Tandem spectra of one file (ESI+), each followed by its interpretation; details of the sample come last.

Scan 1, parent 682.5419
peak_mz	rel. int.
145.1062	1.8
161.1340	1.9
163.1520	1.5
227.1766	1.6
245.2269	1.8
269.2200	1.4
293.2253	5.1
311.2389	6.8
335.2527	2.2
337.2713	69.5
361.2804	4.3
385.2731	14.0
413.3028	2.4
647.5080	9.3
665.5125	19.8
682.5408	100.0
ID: Level 3: DG 18:2_22:6 | C43H68O5 | [M+NH4]+. Observed at 428 s.
Annotated peaks: 682.5408: C43H72NO5+ precursor; 665.5125: C43H69O5+ loss of NH3; 647.5080: C43H67O4+ loss of H2O + NH3; 385.2731: C25H37O3+; 311.2389: C22H31O+; 293.2253: C22H29+

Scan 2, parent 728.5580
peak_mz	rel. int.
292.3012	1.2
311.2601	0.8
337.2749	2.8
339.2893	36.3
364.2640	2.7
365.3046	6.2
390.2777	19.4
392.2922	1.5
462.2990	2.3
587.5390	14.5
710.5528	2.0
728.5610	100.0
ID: Ion C41H79NO7P+, likely [M+H]+ of C41H78NO7P; structure open. (p = 0.97). Observed at 435 s.
Annotated peaks: 728.5610: C41H79NO7P+ precursor; 710.5528: C41H77NO6P+ loss of H2O; 587.5390: C39H71O3+; 462.2990: C23H45NO6P+; 392.2922: C20H43NO4P+; 365.3046: C23H41O3+; 339.2893: C21H39O3+; 337.2749: C21H37O3+

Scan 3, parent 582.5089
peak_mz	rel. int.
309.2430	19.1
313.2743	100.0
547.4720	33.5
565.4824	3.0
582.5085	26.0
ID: diacylglycerol; DG 16:0_16:2; C35H64O5; [M+NH4]+. Chain lengths come from the fragments; sn-positions and double-bond positions are open. Observed at 437 s.
Annotated peaks: 582.5085: C35H68NO5+ precursor; 547.4720: C35H63O4+ loss of H2O + NH3; 313.2743: C19H37O3+; 309.2430: C19H33O3+

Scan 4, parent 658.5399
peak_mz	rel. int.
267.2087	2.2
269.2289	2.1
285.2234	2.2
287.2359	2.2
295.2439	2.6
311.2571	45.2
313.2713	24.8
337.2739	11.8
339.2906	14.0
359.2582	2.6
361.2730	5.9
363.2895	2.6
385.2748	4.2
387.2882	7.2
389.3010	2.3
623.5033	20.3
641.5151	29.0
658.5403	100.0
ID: diacylglycerol; DG 38:6; C41H68O5; [M+NH4]+. Only the total of carbons and double bonds is known. Observed at 441 s.
Annotated peaks: 658.5403: C41H72NO5+ precursor; 641.5151: C41H69O5+ loss of NH3; 623.5033: C41H67O4+ loss of H2O + NH3; 387.2882: C25H39O3+; 385.2748: C25H37O3+; 363.2895: C23H39O3+; 361.2730: C23H37O3+; 359.2582: C23H35O3+; 339.2906: C21H39O3+; 337.2739: C21H37O3+; 311.2571: C19H35O3+; 295.2439: C22H31+; 287.2359: C20H31O+; 285.2234: C20H29O+

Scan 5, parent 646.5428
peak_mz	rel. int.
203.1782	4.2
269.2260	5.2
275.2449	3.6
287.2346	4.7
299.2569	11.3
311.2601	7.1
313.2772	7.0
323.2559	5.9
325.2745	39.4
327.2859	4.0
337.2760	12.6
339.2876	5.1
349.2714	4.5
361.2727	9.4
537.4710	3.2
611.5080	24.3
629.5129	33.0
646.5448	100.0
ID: Fragments are those of a diacylglycerol. Mass fits DG 37:5, C40H68O5, as [M+NH4]+. Observed at 443 s.
Annotated peaks: 646.5448: C40H72NO5+ precursor; 629.5129: C40H69O5+ loss of NH3; 611.5080: C40H67O4+ loss of H2O + NH3; 361.2727: C23H37O3+; 339.2876: C21H39O3+; 337.2760: C21H37O3+; 325.2745: C20H37O3+; 313.2772: C22H35N+•; 311.2601: C19H35O3+; 299.2569: C18H35O3+; 269.2260: C20H29+

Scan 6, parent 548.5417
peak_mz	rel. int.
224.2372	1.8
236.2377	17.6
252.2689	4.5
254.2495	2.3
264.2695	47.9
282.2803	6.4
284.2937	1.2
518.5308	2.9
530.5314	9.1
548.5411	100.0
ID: Composition C36H70NO2+; not identified further. (p = 1.00). Observed at 448 s.
Annotated peaks: 548.5411: C36H70NO2+ precursor; 530.5314: C36H68NO+ loss of H2O; 518.5308: C35H68NO+ loss of CH2O; 282.2803: C18H36NO+; 264.2695: C18H34N+; 254.2495: C16H32NO+; 252.2689: C17H34N+; 236.2377: C16H30N+

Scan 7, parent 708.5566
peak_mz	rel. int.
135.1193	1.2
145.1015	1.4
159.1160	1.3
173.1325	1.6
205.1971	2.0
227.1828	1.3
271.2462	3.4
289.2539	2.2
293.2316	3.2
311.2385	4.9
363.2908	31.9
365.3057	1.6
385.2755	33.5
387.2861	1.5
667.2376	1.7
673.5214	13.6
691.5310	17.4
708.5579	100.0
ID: Lipid: DG 20:3_22:6 (C45H70O5, [M+NH4]+). Observed at 448 s.
Annotated peaks: 708.5579: C45H74NO5+ precursor; 691.5310: C45H71O5+ loss of NH3; 673.5214: C45H69O4+ loss of H2O + NH3; 385.2755: C25H37O3+; 365.3057: C23H41O3+; 363.2908: C23H39O3+; 311.2385: C22H31O+; 293.2316: C15H33O5+; 289.2539: C20H33O+; 173.1325: C13H17+; 145.1015: C11H13+

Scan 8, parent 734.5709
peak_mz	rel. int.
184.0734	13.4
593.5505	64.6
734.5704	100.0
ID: Composition C40H81NO8P+; not identified further. (p = 1.00). Observed at 448 s.
Annotated peaks: 734.5704: C40H81NO8P+ precursor; 593.5505: C38H73O4+; 184.0734: C5H15NO4P+

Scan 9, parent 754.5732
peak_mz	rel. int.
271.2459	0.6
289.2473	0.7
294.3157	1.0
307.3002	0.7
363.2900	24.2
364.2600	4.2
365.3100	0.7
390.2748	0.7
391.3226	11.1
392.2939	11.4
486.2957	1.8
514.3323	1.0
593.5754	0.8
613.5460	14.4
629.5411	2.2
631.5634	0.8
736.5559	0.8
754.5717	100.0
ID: Composition C43H81NO7P+; not identified further. (p = 1.00). Observed at 449 s.
Annotated peaks: 754.5717: C43H81NO7P+ precursor; 514.3323: C27H49NO6P+; 486.2957: C25H45NO6P+; 391.3226: C25H43O3+; 364.2600: C18H39NO4P+; 363.2900: C23H39O3+; 294.3157: C20H40N+

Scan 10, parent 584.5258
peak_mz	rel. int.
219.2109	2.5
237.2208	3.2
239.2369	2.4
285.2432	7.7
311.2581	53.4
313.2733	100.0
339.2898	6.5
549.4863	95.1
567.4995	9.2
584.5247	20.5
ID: Head-group and chain ions give diacylglycerol: DG 16:0_16:1, C35H66O5, [M+NH4]+. Observed at 453 s.
Annotated peaks: 584.5247: C35H70NO5+ precursor; 567.4995: C35H67O5+ loss of NH3; 549.4863: C35H65O4+ loss of H2O + NH3; 339.2898: C21H39O3+; 313.2733: C19H37O3+; 311.2581: C19H35O3+; 285.2432: C17H33O3+

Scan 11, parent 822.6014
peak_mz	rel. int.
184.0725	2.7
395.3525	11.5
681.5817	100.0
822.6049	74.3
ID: Composition C47H85NO8P+; not identified further. Class: Glycerophospholipids. (p = 0.99). Observed at 454 s.
Annotated peaks: 822.6049: C47H85NO8P+ precursor; 681.5817: C45H77O4+; 395.3525: C25H47O3+

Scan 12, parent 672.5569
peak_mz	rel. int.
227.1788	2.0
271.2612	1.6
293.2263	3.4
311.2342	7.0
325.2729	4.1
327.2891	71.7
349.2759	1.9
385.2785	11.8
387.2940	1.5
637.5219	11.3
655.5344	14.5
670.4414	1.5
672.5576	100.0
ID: Ion formula probably C42H74NO5+. Observed at 456 s.
Annotated peaks: 672.5576: C42H74NO5+ precursor; 655.5344: C42H71O5+ loss of NH3; 637.5219: C42H69O4+ loss of H2O + NH3; 327.2891: C20H39O3+; 325.2729: C20H37O3+; 293.2263: C22H29+

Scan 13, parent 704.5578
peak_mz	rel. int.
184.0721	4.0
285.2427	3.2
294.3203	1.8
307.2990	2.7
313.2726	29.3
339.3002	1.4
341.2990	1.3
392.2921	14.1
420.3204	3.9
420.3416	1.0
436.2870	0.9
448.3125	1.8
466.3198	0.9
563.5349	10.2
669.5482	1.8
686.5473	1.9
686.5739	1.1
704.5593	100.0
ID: Composition C39H79NO7P+; not identified further. (p = 1.00). Observed at 457 s.
Annotated peaks: 704.5593: C39H79NO7P+ precursor; 686.5473: C39H77NO6P+ loss of H2O; 392.2921: C20H43NO4P+; 313.2726: C19H37O3+; 307.2990: C21H39O+; 285.2427: C17H33O3+; 184.0721: C9H12O4+•

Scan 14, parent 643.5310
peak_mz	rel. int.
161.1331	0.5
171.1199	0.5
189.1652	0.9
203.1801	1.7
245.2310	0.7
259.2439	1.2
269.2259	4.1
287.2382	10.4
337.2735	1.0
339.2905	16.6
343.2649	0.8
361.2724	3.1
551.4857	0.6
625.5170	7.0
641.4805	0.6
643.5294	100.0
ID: Composition C41H71O5+; not identified further. (p = 0.99). Observed at 458 s.
Annotated peaks: 643.5294: C41H71O5+ precursor; 625.5170: C41H69O4+ loss of H2O; 361.2724: C23H37O3+; 343.2649: C23H35O2+; 339.2905: C21H39O3+; 337.2735: C21H37O3+; 287.2382: C20H31O+; 269.2259: C20H29+; 259.2439: C19H31+; 203.1801: C15H23+; 189.1652: C14H21+

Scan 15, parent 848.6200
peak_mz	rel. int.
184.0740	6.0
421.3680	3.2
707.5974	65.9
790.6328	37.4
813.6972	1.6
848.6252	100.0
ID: The ion is best explained as C49H87NO8P+. Observed at 459 s.
Annotated peaks: 848.6252: C49H87NO8P+ precursor; 707.5974: C47H79O4+; 421.3680: C27H49O3+; 184.0740: C5H15NO4P+

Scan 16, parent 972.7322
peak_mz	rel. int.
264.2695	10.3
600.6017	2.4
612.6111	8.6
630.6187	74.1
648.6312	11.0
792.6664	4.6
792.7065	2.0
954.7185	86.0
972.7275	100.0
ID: Formula only (level 4): C54H101NO13, [M+H]+. Observed at 462 s.
Annotated peaks: 972.7275: C54H102NO13+ precursor; 648.6312: C42H82NO3+; 630.6187: C42H80NO2+; 612.6111: C42H78NO+; 264.2695: C18H34N+

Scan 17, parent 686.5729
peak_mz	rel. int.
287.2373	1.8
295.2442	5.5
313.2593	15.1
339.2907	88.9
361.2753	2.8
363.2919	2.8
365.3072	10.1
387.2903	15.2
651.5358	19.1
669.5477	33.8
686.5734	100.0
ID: Head-group and chain ions give diacylglycerol: DG 18:1_22:5, C43H72O5, [M+NH4]+. Observed at 469 s.
Annotated peaks: 686.5734: C43H76NO5+ precursor; 669.5477: C43H73O5+ loss of NH3; 651.5358: C43H71O4+ loss of H2O + NH3; 387.2903: C25H39O3+; 365.3072: C23H41O3+; 339.2907: C21H39O3+; 295.2442: C22H31+

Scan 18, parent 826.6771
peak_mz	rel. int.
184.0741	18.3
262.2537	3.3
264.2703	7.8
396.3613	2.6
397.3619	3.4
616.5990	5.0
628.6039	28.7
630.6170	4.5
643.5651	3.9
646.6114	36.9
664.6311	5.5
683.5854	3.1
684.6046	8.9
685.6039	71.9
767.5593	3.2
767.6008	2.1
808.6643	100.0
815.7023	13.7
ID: Ion C48H92NO9+, likely [M+H]+ of C48H91NO9; structure open. (p = 0.92). Observed at 469 s.
Annotated peaks: 808.6643: C48H90NO8+ loss of H2O; 646.6114: C42H80NO3+; 630.6170: C42H80NO2+; 628.6039: C42H78NO2+; 264.2703: C18H34N+; 184.0741: C9H12O4+•

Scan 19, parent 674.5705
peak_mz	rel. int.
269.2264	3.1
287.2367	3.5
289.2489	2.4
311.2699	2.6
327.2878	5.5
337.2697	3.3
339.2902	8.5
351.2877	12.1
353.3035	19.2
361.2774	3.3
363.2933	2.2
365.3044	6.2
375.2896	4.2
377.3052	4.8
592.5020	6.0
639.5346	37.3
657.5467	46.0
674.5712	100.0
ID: Ion C42H76NO5+, likely [M+NH4]+ of C42H72O5; structure open. (p = 0.96). Observed at 471 s.
Annotated peaks: 674.5712: C42H76NO5+ precursor; 657.5467: C42H73O5+ loss of NH3; 639.5346: C42H71O4+ loss of H2O + NH3; 377.3052: C24H41O3+; 375.2896: C24H39O3+; 365.3044: C23H41O3+; 353.3035: C22H41O3+; 351.2877: C22H39O3+; 339.2902: C21H39O3+; 327.2878: C20H39O3+; 287.2367: C20H31O+; 269.2264: C20H29+

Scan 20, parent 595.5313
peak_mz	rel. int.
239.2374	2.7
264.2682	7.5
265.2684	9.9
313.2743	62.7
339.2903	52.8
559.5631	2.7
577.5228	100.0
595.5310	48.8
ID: Ion formula probably C37H71O5+. Observed at 476 s.
Annotated peaks: 595.5310: C37H71O5+ precursor; 577.5228: C37H69O4+ loss of H2O; 339.2903: C21H39O3+; 313.2743: C19H37O3+

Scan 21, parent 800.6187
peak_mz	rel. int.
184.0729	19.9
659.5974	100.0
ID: Composition C45H87NO8P+; not identified further. (p = 1.00). Observed at 477 s.
Annotated peaks: 659.5974: C43H79O4+; 184.0729: C5H15NO4P+

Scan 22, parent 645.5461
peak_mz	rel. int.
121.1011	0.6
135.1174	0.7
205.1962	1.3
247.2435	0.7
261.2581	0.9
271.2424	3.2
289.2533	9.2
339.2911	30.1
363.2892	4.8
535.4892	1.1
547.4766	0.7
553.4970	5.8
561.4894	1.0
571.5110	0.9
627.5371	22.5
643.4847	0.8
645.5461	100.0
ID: Ion C41H73O5+, likely [M+H]+ of C41H72O5; structure open. Class: Glycerolipids. (p = 1.00). Observed at 478 s.
Annotated peaks: 645.5461: C41H73O5+ precursor; 627.5371: C41H71O4+ loss of H2O; 553.4970: C38H65O2+ loss of C3H8O3; 363.2892: C23H39O3+; 339.2911: C21H39O3+; 289.2533: C20H33O+; 271.2424: C20H31+; 205.1962: C15H25+

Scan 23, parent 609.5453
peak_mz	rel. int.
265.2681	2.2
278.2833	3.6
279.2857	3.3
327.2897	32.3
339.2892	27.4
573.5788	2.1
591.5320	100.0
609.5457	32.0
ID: Ion C38H73O5+, likely [M+H]+ of C38H72O5; structure open. (p = 0.99). Observed at 489 s.
Annotated peaks: 609.5457: C38H73O5+ precursor; 591.5320: C38H71O4+ loss of H2O; 339.2892: C21H39O3+; 327.2897: C20H39O3+

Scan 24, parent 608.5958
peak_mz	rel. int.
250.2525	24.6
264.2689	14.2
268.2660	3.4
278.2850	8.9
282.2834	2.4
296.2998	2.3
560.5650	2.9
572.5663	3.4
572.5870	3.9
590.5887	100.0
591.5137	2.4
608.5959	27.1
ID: Ion C39H78NO3+, likely [M+H]+ of C39H77NO3; structure open. (p = 0.96). Observed at 491 s.
Annotated peaks: 608.5959: C39H78NO3+ precursor; 590.5887: C39H76NO2+ loss of H2O; 278.2850: C19H36N+; 264.2689: C18H34N+; 250.2525: C17H32N+

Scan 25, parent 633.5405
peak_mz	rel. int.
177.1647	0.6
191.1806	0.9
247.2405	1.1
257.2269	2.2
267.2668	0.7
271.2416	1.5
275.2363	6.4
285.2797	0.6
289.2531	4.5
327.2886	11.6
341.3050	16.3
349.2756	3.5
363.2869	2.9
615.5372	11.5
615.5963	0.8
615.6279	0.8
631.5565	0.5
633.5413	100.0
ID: Ion C40H73O5+, likely [M+H]+ of C40H72O5; structure open. (p = 0.96). Observed at 491 s.
Annotated peaks: 633.5413: C40H73O5+ precursor; 615.5372: C40H71O4+ loss of H2O; 349.2756: C22H37O3+; 341.3050: C21H41O3+; 327.2886: C20H39O3+; 289.2531: C20H33O+; 275.2363: C19H31O+; 271.2416: C20H31+; 267.2668: C18H35O+; 257.2269: C19H29+; 191.1806: C14H23+

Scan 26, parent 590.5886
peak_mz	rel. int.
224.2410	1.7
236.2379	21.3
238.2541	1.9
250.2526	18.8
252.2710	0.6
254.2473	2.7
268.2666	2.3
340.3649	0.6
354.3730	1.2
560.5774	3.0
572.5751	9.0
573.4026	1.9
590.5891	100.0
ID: Composition C39H76NO2+; not identified further. (p = 0.99). Observed at 496 s.
Annotated peaks: 590.5891: C39H76NO2+ precursor; 572.5751: C39H74NO+ loss of H2O; 560.5774: C38H74NO+ loss of CH2O; 354.3730: C23H48NO+; 254.2473: C16H32NO+; 250.2526: C17H32N+; 238.2541: C16H32N+; 236.2379: C16H30N+

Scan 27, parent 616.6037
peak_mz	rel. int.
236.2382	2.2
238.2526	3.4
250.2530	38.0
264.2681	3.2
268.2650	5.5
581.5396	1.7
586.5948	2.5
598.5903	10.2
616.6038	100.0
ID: Composition C41H78NO2+; not identified further. (p = 1.00). Observed at 496 s.
Annotated peaks: 616.6038: C41H78NO2+ precursor; 598.5903: C41H76NO+ loss of H2O; 586.5948: C40H76NO+ loss of CH2O; 268.2650: C17H34NO+; 264.2681: C18H34N+; 250.2530: C17H32N+; 238.2526: C16H32N+; 236.2382: C16H30N+

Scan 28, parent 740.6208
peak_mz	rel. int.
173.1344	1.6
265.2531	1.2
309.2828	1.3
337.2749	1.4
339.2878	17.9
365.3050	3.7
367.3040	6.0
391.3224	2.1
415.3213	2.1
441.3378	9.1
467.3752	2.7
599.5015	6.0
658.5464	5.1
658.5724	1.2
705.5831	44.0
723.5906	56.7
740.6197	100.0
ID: diacylglycerol; DG 18:1_26:6; C47H78O5; [M+NH4]+. Observed at 497 s.
Annotated peaks: 740.6197: C47H82NO5+ precursor; 723.5906: C47H79O5+ loss of NH3; 705.5831: C47H77O4+ loss of H2O + NH3; 599.5015: C39H67O4+; 467.3752: C28H51O5+; 441.3378: C29H45O3+; 365.3050: C23H41O3+; 339.2878: C21H39O3+

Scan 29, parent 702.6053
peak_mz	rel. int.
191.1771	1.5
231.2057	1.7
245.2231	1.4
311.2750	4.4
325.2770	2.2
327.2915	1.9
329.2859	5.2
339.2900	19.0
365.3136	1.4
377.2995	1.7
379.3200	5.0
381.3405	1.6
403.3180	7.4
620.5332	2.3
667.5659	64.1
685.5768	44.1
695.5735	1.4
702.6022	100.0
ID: [M+NH4]+ of DG 18:1_23:4, C44H76O5 (rule-based lipid annotation). Observed at 500 s.
Annotated peaks: 702.6022: C44H80NO5+ precursor; 685.5768: C44H77O5+ loss of NH3; 667.5659: C44H75O4+ loss of H2O + NH3; 379.3200: C24H43O3+; 339.2900: C21H39O3+; 329.2859: C23H37O+; 311.2750: C23H35+

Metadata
Species: Homo sapiens
Sample metadata: medium: delipidated serum DMEM; treatment: BSA-oleate; strain: HuH-7_Lok; genotype: PNPLA3 knockdown (shRNA); material: HuH-7_Lok liver cell line cells; dose: 200 µM oleate for 24 h
Study: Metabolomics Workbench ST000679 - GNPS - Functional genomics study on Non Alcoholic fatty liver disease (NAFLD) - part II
